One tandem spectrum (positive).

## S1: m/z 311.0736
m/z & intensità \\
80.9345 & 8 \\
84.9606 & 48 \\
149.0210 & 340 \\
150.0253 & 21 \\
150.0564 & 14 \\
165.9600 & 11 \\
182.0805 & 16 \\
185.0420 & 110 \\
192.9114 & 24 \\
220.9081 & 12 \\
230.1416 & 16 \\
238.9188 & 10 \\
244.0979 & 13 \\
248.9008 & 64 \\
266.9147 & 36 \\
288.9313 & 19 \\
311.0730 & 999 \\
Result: Likely formula C12H16O8 ([M+Na]+, ion C12H16NaO8+). RT = 0.5 min.
Peaks: 149.0210: C6H6NaO3+; 185.0420: C6H10NaO5+; 311.0730: precursor

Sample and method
Organism or sample type: Zea mays with Bacillus subtilis
Mass spectrometer: Q-Exactive
Preparation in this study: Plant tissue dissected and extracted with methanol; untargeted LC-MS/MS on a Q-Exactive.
Treatment: Bacillus subtilis inoculation
Extract: methanol
Material: corn plant tissue
Study: Corn-Bacillus Interaction V
